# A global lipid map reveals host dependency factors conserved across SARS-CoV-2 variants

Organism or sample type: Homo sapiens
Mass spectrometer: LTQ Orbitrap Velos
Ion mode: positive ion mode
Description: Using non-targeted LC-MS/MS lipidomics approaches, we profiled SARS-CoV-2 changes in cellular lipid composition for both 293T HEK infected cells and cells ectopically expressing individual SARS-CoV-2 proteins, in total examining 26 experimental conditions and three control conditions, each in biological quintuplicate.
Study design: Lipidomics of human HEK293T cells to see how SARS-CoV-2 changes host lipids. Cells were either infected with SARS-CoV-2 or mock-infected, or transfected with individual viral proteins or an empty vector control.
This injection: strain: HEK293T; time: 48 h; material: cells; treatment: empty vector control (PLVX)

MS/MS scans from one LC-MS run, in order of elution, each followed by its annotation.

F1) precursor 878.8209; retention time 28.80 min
95.0859 (21.30) <C7H11+>
97.1015 (11.71) <C7H13+>
109.1016 (13.88) <C8H13+>
111.1173 (6.62) <C8H15+>
121.1015 (7.14) <C9H13+>
123.1173 (7.39) <C9H15+>
135.1173 (6.82) <C10H15+>
137.1331 (5.11) <C10H17+>
239.2380 (12.46) <C16H31O+>
247.2431 (4.99) <C18H31+>
265.2538 (15.60) <C18H33O+>
267.2695 (8.61) <C18H35O+>
313.2752 (5.62) <C19H37O3+>
341.3064 (6.64) <C21H41O3+>
549.4899 (4.51) <C35H65O4+>
551.5054 (6.32) <C35H67O4+>
577.5214 (100.00) <C37H69O4+>
579.5371 (92.04) <C37H71O4+>
605.5529 (87.74) <C39H73O4+>
607.5682 (9.94) <C39H75O4+>
Lipid: TG 52:1 (C55H104O6, [M+NH4]+).

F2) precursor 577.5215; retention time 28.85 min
93.0703 (6.65) <C7H9+>
95.0859 (68.51) <C7H11+>
97.1016 (33.59) <C7H13+>
107.0860 (7.34) <C8H11+>
109.1017 (42.65) <C8H13+>
111.1173 (16.15) <C8H15+>
121.1017 (24.12) <C9H13+>
123.1173 (19.65) <C9H15+>
125.1332 (4.23) <C9H17+>
135.1175 (22.16) <C10H15+>
137.1332 (9.49) <C10H17+>
149.1332 (10.09) <C11H17+>
151.1488 (5.84) <C11H19+>
153.1284 (2.88) <C10H17O+>
163.1490 (4.43) <C12H19+>
165.1646 (5.05) <C12H21+>
221.2272 (3.45) <C16H29+>
239.2381 (19.91) <C16H31O+>
247.2431 (11.18) <C18H31+>
265.2538 (22.79) <C18H33O+>
577.5215 (100.00) <C37H69O4+ (precursor)>
The ion is C37H69O4+. Likely class: Glycerolipids. (p = 1.00)

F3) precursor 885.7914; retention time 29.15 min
95.0878 (1.66)
109.1037 (1.23)
239.2380 (1.86) <C16H31O+>
267.2696 (1.64) <C18H35O+>
551.5062 (2.13) <C35H67O4+>
573.4874 (1.65) <C35H66NaO4+>
579.5374 (23.72) <C37H71O4+>
580.5407 (6.41)
601.5195 (20.83) <C37H70NaO4+>
602.5226 (5.33)
607.5687 (10.28)
608.5718 (3.01)
629.5507 (8.88) <C39H74NaO4+>
630.5538 (2.58)
885.7922 (100.00) <C55H106NaO6+ (precursor)>
C55H106NaO6+; most likely C55H106O6 as [M+Na]+. No structure assigned. Likely class: Glycerolipids. (p = 0.99)

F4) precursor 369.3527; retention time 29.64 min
95.0860 (7.67) <C7H11+>
97.1016 (3.23) <C7H13+>
107.0861 (2.16) <C8H11+>
109.1016 (9.21) <C8H13+>
111.1175 (2.54) <C8H15+>
121.1016 (4.12) <C9H13+>
123.1173 (4.86) <C9H15+>
133.1018 (3.05) <C10H13+>
135.1175 (12.20) <C10H15+>
137.1332 (2.39) <C10H17+>
147.1176 (15.21) <C11H15+>
149.1332 (8.40) <C11H17+>
161.1333 (17.16) <C12H17+>
163.1488 (4.25) <C12H19+>
175.1490 (9.25) <C13H19+ (C14H26 lost)>
177.1646 (2.52) <C13H21+ (C14H24 lost)>
189.1648 (5.70) <C14H21+ (C13H24 lost)>
193.1960 (1.99) <C14H25+ (C13H20 lost)>
201.1649 (3.68) <C15H21+ (C12H24 lost)>
203.1806 (5.09) <C15H23+ (C12H22 lost)>
205.1961 (3.40) <C15H25+ (C12H20 lost)>
215.1804 (7.26) <C16H23+ (C11H22 lost)>
217.1957 (2.50) <C16H25+ (C11H20 lost)>
219.2115 (3.74) <C16H27+ (C11H18 lost)>
229.1961 (3.51) <C17H25+ (C10H20 lost)>
233.2276 (4.75) <C17H29+ (C10H16 lost)>
243.2117 (5.70) <C18H27+ (C9H18 lost)>
245.2274 (2.15) <C18H29+ (C9H16 lost)>
247.2432 (2.78) <C18H31+ (C9H14 lost)>
257.2277 (6.80) <C19H29+ (C8H16 lost)>
259.2433 (6.93) <C19H31+ (C8H14 lost)>
261.2595 (1.90) <C19H33+ (C8H12 lost)>
273.2588 (3.46) <C20H33+ (C7H12 lost)>
287.2748 (4.65) <C21H35+ (C6H10 lost)>
308.2968 (2.54)
369.3532 (100.00) <C27H45+ (precursor)>
The ion is C27H45+. Likely class: Steroids and steroid derivatives. (p = 1.00)

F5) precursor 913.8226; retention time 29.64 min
95.0859 (1.50) <C7H11+>
97.1017 (1.12) <C7H13+>
109.1016 (1.39) <C8H13+>
123.1176 (1.04) <C9H15+>
137.1330 (0.55) <C10H17+>
239.2371 (1.15) <C16H31O+>
267.2685 (0.88) <C18H35O+>
523.4754 (1.99) <C33H63O4+>
545.4579 (1.70) <C33H62NaO4+>
551.5052 (2.83)
573.4887 (2.28) <C35H66NaO4+>
579.5368 (5.51)
601.5189 (4.49) <C37H70NaO4+>
607.5688 (11.74) <C39H75O4+>
629.5502 (10.42) <C39H74NaO4+>
635.6000 (8.27)
657.5833 (6.60) <C41H78NaO4+>
663.6307 (1.99)
685.6132 (1.91) <C43H82NaO4+>
913.8217 (100.00) <C57H110NaO6+ (precursor)>
C57H110NaO6+; most likely C57H110O6 as [M+Na]+. No structure assigned. Likely class: Glycerolipids. (p = 0.98)

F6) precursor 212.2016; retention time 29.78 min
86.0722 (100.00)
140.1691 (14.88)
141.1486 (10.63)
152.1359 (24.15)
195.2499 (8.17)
The ion is C13H26NO+. (p = 0.95)

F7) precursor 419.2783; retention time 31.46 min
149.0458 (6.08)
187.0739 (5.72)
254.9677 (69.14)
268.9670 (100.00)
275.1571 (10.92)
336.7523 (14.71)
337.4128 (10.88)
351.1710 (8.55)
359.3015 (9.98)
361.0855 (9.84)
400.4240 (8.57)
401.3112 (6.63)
Unassigned.

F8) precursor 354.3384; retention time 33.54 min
269.1992 (9.40)
272.1817 (18.66)
294.3120 (7.45)
295.3436 (6.51)
318.3164 (9.00) <C22H40N+ (2 H2O lost)>
319.3906 (6.08)
336.3277 (100.00) <C22H42NO+ (H2O lost)>
337.2856 (20.15)
The ion is C22H44NO2+. (p = 0.96)
